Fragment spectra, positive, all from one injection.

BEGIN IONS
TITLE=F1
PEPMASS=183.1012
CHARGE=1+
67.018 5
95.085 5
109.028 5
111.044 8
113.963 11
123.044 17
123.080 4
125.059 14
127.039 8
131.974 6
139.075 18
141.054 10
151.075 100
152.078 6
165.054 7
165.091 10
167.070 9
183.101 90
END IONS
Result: Likely formula C10H14O3 ([M+H]+, ion C10H15O3+). Estimated probability 0.97. It comes off at 305 s.
Peak assignments: 67.018 C4H3O+; 95.085 C7H11+; 109.028 C6H5O2+; 111.044 C6H7O2+; 123.044 C7H7O2+; 123.080 C8H11O+; 125.059 C7H9O2+; 127.039 C6H7O3+; 139.075 C8H11O2+; 141.054 C7H9O3+; 151.075 C9H11O2+; 165.091 C10H13O2+; 167.070 C9H11O3+; 183.101 C10H15O3+ precursor

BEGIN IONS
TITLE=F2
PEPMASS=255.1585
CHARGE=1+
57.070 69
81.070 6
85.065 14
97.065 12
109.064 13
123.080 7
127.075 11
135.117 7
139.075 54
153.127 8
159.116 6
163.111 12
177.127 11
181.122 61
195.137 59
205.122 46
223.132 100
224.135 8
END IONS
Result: Level 3: related to the [M+H]+ ion of Methyl jasmonate, CCC=CCC1C(=O)CCC1CC(=O)OC, with +CH2O (+30.0106 Da). Formula C14H22O4, [M+H]+. Treat the relationship as a lead only. It comes off at 305 s.
Peak assignments: 57.070 C4H9+; 81.070 C6H9+; 85.065 C5H9O+; 97.065 C6H9O+; 109.064 C7H9O+; 123.080 C8H11O+; 127.075 C7H11O2+; 139.075 C8H11O2+; 153.127 C10H17O+; 163.111 C11H15O+; 177.127 C12H17O+; 181.122 C11H17O2+; 195.137 C12H19O2+; 205.122 C13H17O2+; 223.132 C13H19O3+

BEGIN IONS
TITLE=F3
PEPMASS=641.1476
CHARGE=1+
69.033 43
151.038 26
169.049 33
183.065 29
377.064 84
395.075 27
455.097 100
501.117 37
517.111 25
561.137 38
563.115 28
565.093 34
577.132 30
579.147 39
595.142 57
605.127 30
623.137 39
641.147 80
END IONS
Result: Likely formula C31H28O15 ([M+H]+, ion C31H29O15+). Estimated probability 0.96. It comes off at 307 s.
Peak assignments: 69.033 C4H5O+; 151.038 C8H7O3+; 169.049 C8H9O4+; 183.065 C9H11O4+; 377.064 C21H13O7+; 395.075 C21H15O8+; 455.097 C23H19O10+; 501.117 C28H21O9+; 517.111 C28H21O10+; 561.137 C30H25O11+; 563.115 C29H23O12+; 577.132 C30H25O12+; 579.147 C30H27O12+; 595.142 C30H27O13+; 605.127 C31H25O13+; 623.137 C31H27O14+; 641.147 C31H29O15+ precursor

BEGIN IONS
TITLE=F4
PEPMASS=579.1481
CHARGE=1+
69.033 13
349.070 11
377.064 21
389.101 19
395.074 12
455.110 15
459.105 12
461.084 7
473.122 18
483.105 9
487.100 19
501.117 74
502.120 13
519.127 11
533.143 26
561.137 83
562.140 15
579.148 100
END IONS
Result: Composition C30H27O12+; not identified further. Estimated probability 1.00. It comes off at 308 s.
Peak assignments: 69.033 C4H5O+; 349.070 C20H13O6+; 377.064 C21H13O7+; 389.101 C23H17O6+; 395.074 C21H15O8+; 455.110 C27H19O7+; 459.105 C26H19O8+; 461.084 C25H17O9+; 473.122 C27H21O8+; 483.105 C28H19O8+; 487.100 C27H19O9+; 501.117 C28H21O9+; 519.127 C28H23O10+; 533.143 C29H25O10+; 561.137 C30H25O11+; 579.148 C30H27O12+ precursor

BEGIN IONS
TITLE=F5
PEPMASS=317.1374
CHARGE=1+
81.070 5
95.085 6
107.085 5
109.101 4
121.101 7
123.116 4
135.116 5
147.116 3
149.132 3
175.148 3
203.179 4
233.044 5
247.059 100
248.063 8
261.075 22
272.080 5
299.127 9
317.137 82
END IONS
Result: Composition C18H21O5+; not identified further. Estimated probability 0.99. It comes off at 309 s.
Peak assignments: 81.070 C6H9+; 95.085 C7H11+; 107.085 C8H11+; 109.101 C8H13+; 121.101 C9H13+; 123.116 C9H15+; 135.116 C10H15+; 233.044 C12H9O5+; 247.059 C13H11O5+; 261.075 C14H13O5+; 299.127 C18H19O4+; 317.137 C18H21O5+ precursor

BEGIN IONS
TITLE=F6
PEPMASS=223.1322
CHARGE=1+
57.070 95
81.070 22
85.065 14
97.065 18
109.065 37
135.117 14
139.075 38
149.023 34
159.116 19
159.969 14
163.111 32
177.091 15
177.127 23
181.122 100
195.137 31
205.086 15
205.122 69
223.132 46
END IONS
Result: Composition C13H19O3+; not identified further. Estimated probability 1.00. It comes off at 309 s.
Peak assignments: 57.070 C4H9+; 81.070 C6H9+; 85.065 C5H9O+; 97.065 C6H9O+; 109.065 C7H9O+; 135.117 C10H15+; 139.075 C8H11O2+; 159.116 C12H15+; 163.111 C11H15O+; 177.091 C11H13O2+; 177.127 C12H17O+; 181.122 C11H17O2+; 195.137 C12H19O2+; 205.122 C13H17O2+; 223.132 C13H19O3+ precursor

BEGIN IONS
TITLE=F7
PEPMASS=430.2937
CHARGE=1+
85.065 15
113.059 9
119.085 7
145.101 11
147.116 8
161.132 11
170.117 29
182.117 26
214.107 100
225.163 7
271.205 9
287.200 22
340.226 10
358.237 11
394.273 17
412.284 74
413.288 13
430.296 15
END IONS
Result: C26H39NO4, [M+H]+: CCC(C)c1c(O)c(C(=O)C2C3C(C)CC(C)CC3C=CC2C2(C)OC2C)c(O)n1C or an isomer (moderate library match). It comes off at 310 s.
Peak assignments: 119.085 C9H11+; 145.101 C11H13+; 147.116 C11H15+; 161.132 C12H17+; 170.117 C9H16NO2+; 182.117 C10H16NO2+; 214.107 C10H16NO4+; 225.163 C17H21+; 340.226 C22H30NO2+; 358.237 C22H32NO3+; 394.273 C26H36NO2+; 412.284 C26H38NO3+; 430.296 C26H40NO4+ precursor

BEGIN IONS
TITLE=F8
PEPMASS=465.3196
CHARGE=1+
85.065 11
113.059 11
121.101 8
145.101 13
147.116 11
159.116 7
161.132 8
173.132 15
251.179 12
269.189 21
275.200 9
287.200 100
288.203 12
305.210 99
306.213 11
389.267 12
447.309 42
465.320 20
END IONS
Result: Composition C27H45O6+; not identified further. Likely class: Steroids and steroid derivatives. Estimated probability 1.00. It comes off at 311 s.
Peak assignments: 85.065 C5H9O+; 113.059 C6H9O2+; 121.101 C9H13+; 145.101 C11H13+; 147.116 C11H15+; 159.116 C12H15+; 161.132 C12H17+; 173.132 C13H17+; 251.179 C19H23+; 275.200 C18H27O2+; 287.200 C19H27O2+; 305.210 C19H29O3+; 389.267 C24H37O4+; 447.309 C27H43O5+; 465.320 C27H45O6+ precursor

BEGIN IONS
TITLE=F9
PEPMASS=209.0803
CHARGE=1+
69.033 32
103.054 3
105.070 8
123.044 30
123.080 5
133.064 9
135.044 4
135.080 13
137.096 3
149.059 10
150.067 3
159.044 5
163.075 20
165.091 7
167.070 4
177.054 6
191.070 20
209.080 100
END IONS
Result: Composition C11H13O4+; not identified further. Estimated probability 1.00. It comes off at 311 s.
Peak assignments: 69.033 C4H5O+; 103.054 C8H7+; 105.070 C8H9+; 123.044 C7H7O2+; 123.080 C8H11O+; 133.064 C9H9O+; 135.044 C8H7O2+; 135.080 C9H11O+; 137.096 C9H13O+; 149.059 C9H9O2+; 159.044 C10H7O2+; 163.075 C10H11O2+; 165.091 C10H13O2+; 167.070 C9H11O3+; 177.054 C10H9O3+; 191.070 C11H11O3+; 209.080 C11H13O4+ precursor

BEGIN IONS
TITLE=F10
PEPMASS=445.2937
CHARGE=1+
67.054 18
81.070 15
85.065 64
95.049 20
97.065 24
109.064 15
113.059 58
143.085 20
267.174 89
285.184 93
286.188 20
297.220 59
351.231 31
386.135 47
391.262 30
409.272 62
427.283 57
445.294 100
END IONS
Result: Composition C27H41O5+; not identified further. Estimated probability 1.00. It comes off at 311 s.
Peak assignments: 67.054 C5H7+; 81.070 C6H9+; 85.065 C5H9O+; 95.049 C6H7O+; 97.065 C6H9O+; 109.064 C7H9O+; 113.059 C6H9O2+; 143.085 C11H11+; 267.174 C19H23O+; 285.184 C19H25O2+; 297.220 C21H29O+; 351.231 C24H31O2+; 391.262 C27H35O2+; 409.272 C27H37O3+; 427.283 C27H39O4+; 445.294 C27H41O5+ precursor

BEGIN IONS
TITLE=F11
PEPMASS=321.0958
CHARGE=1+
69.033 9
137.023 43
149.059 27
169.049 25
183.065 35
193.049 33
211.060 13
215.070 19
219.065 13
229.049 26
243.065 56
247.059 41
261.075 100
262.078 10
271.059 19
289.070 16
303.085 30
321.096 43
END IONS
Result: Likely formula C16H16O7 ([M+H]+, ion C16H17O7+). Estimated probability 0.93. It comes off at 313 s.
Peak assignments: 69.033 C4H5O+; 137.023 C7H5O3+; 149.059 C9H9O2+; 169.049 C8H9O4+; 183.065 C9H11O4+; 193.049 C10H9O4+; 211.060 C10H11O5+; 215.070 C13H11O3+; 219.065 C12H11O4+; 229.049 C13H9O4+; 243.065 C14H11O4+; 247.059 C13H11O5+; 261.075 C14H13O5+; 271.059 C15H11O5+; 289.070 C15H13O6+; 303.085 C16H15O6+; 321.096 C16H17O7+ precursor
Chance of each structure for C16H16O7 [M+H]+: 20% 11-Deoxyblennolide D, COC(=O)C1(C2OC(=O)CC2C)CC(=O)c2c(O)cccc2O1; 12% COC(=O)C12Oc3cccc(O)c3C(=O)C1=C(O)CC(C)C2O; 68% other

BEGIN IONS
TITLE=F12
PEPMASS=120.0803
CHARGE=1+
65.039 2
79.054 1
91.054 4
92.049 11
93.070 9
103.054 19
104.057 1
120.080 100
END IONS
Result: Composition C8H10N+; not identified further. Estimated probability 1.00. It comes off at 314 s.
Peak assignments: 65.039 C5H5+; 79.054 C6H7+; 91.054 C7H7+; 92.049 C6H6N+; 93.070 C7H9+; 103.054 C8H7+; 120.080 C8H10N+ precursor

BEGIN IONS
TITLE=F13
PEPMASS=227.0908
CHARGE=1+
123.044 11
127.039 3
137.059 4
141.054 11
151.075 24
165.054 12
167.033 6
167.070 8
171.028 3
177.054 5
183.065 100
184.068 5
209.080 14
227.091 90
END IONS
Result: Likely formula C11H14O5 ([M+H]+, ion C11H15O5+). Estimated probability 0.99. It comes off at 314 s.
Peak assignments: 123.044 C7H7O2+; 141.054 C7H9O3+; 151.075 C9H11O2+; 165.054 C9H9O3+; 167.033 C8H7O4+; 167.070 C9H11O3+; 177.054 C10H9O3+; 183.065 C9H11O4+; 209.080 C11H13O4+; 227.091 C11H15O5+ precursor
Chance of each structure for C11H14O5 [M+H]+: 21% pyrenocine B, COc1cc(=O)oc(C)c1C(=O)CC(C)O; 9% Isochlamydosporol, COc1cc(=O)oc2c1C(O)OC(C)C2C; 70% other

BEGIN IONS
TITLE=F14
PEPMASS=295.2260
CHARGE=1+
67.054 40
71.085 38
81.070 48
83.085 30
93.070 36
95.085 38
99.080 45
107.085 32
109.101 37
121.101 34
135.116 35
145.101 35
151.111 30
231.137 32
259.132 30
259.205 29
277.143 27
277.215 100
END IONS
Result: Likely formula C18H30O3 ([M+H]+, ion C18H31O3+). Estimated probability 0.99. It comes off at 315 s.
Peak assignments: 67.054 C5H7+; 71.085 C5H11+; 81.070 C6H9+; 83.085 C6H11+; 93.070 C7H9+; 95.085 C7H11+; 99.080 C6H11O+; 107.085 C8H11+; 109.101 C8H13+; 121.101 C9H13+; 135.116 C10H15+; 145.101 C11H13+; 151.111 C10H15O+; 259.205 C18H27O+; 277.215 C18H29O2+

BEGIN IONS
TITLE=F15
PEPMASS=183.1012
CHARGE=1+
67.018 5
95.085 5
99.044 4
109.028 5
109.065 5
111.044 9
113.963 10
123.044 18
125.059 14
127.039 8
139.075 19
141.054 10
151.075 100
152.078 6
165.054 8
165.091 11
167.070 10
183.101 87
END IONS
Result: Composition C10H15O3+; not identified further. Estimated probability 1.00. It comes off at 315 s.
Peak assignments: 67.018 C4H3O+; 95.085 C7H11+; 99.044 C5H7O2+; 109.028 C6H5O2+; 109.065 C7H9O+; 111.044 C6H7O2+; 123.044 C7H7O2+; 125.059 C7H9O2+; 127.039 C6H7O3+; 139.075 C8H11O2+; 141.054 C7H9O3+; 151.075 C9H11O2+; 165.091 C10H13O2+; 167.070 C9H11O3+; 183.101 C10H15O3+ precursor

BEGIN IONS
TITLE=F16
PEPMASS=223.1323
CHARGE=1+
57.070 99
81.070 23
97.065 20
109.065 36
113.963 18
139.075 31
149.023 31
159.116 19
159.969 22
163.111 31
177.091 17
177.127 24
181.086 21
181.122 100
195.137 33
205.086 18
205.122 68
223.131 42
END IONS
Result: Composition C13H19O3+; not identified further. Estimated probability 1.00. It comes off at 320 s.
Peak assignments: 57.070 C4H9+; 81.070 C6H9+; 97.065 C6H9O+; 109.065 C7H9O+; 139.075 C8H11O2+; 159.116 C12H15+; 163.111 C11H15O+; 177.091 C11H13O2+; 177.127 C12H17O+; 181.086 C10H13O3+; 181.122 C11H17O2+; 195.137 C12H19O2+; 205.122 C13H17O2+; 223.131 C13H19O3+ precursor

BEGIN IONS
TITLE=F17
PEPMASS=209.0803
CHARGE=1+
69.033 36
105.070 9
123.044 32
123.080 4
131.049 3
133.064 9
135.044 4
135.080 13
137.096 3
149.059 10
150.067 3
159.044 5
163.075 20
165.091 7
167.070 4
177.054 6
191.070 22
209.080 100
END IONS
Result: Composition C11H13O4+; not identified further. Estimated probability 1.00. It comes off at 322 s.
Peak assignments: 69.033 C4H5O+; 105.070 C8H9+; 123.044 C7H7O2+; 123.080 C8H11O+; 131.049 C9H7O+; 133.064 C9H9O+; 135.044 C8H7O2+; 135.080 C9H11O+; 137.096 C9H13O+; 149.059 C9H9O2+; 159.044 C10H7O2+; 163.075 C10H11O2+; 165.091 C10H13O2+; 167.070 C9H11O3+; 177.054 C10H9O3+; 191.070 C11H11O3+; 209.080 C11H13O4+ precursor

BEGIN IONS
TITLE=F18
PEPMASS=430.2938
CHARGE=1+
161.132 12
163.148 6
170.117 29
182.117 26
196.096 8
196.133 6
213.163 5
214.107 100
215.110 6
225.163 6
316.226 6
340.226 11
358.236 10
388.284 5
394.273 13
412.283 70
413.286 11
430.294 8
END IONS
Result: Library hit: CCC(C)c1c(O)c(C(=O)C2C3C(C)CC(C)CC3C=CC2C2(C)OC2C)c(O)n1C; C26H39NO4; [M+H]+. It comes off at 322 s.
Peak assignments: 161.132 C12H17+; 163.148 C12H19+; 170.117 C9H16NO2+; 182.117 C10H16NO2+; 196.096 C10H14NO3+; 196.133 C11H18NO2+; 213.163 C16H21+; 214.107 C10H16NO4+; 225.163 C17H21+; 316.226 C20H30NO2+; 340.226 C22H30NO2+; 358.236 C22H32NO3+; 388.284 C24H38NO3+; 394.273 C26H36NO2+; 412.283 C26H38NO3+; 430.294 C26H40NO4+ precursor

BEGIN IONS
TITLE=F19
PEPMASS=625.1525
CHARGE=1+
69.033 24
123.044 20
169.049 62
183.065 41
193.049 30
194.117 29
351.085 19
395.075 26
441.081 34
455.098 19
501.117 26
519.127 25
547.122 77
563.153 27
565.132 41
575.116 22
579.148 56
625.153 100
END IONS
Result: Likely formula C31H28O14 ([M+H]+, ion C31H29O14+). Estimated probability 0.98. It comes off at 322 s.
Peak assignments: 69.033 C4H5O+; 123.044 C7H7O2+; 169.049 C8H9O4+; 183.065 C9H11O4+; 193.049 C10H9O4+; 351.085 C20H15O6+; 395.075 C21H15O8+; 441.081 C22H17O10+; 455.098 C23H19O10+; 501.117 C28H21O9+; 519.127 C28H23O10+; 547.122 C29H23O11+; 563.153 C30H27O11+; 565.132 C29H25O12+; 575.116 C30H23O12+; 579.148 C30H27O12+; 625.153 C31H29O14+ precursor
Chance of each structure for C31H28O14 [M+H]+: 24% Ergochrysin, COC(=O)C12Oc3ccc(-c4ccc5c(c4O)C(=O)C4(O)C6CC(C)C(O)C4(O5)C(=O)O6)c(O)c3C(O)=C1C(=O)CC(C)C2O; 6% COC(=O)C12Oc3cc(-c4cc5c(cc4O)C(=O)C4(O)C6CC(C)C(O)C4(O5)C(=O)O6)c(O)cc3C(O)=C1C(=O)CC(C)C2O; 5% Ergoxanthin, COC(=O)C1(C2OC(=O)CC2C)CC(=O)c2c(ccc(-c3ccc4c(c3O)C(=O)C3(O)C5CC(C)C(O)C3(O4)C(=O)O5)c2O)O1; 65% other

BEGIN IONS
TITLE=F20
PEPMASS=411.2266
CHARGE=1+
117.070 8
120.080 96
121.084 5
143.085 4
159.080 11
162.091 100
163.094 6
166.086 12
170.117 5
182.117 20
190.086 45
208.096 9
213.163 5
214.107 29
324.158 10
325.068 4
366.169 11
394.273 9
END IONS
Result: Composition C24H31N2O4+; not identified further. Estimated probability 0.99. It comes off at 323 s.
Peak assignments: 117.070 C9H9+; 120.080 C8H10N+; 159.080 C11H11O+; 162.091 C10H12NO+; 166.086 C9H12NO2+; 170.117 C9H16NO2+; 182.117 C10H16NO2+; 190.086 C11H12NO2+; 208.096 C11H14NO3+; 213.163 C16H21+; 214.107 C10H16NO4+; 324.158 C20H22NO3+; 366.169 C22H24NO4+

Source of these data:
Sample origin: Alternaria
Acquired on: Q Exactive
Time: 3 weeks
Material: fungal culture extract
Method: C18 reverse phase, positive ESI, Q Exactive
Extract: ethyl acetate
Title: Chemical and Genetic Fungal Diversity
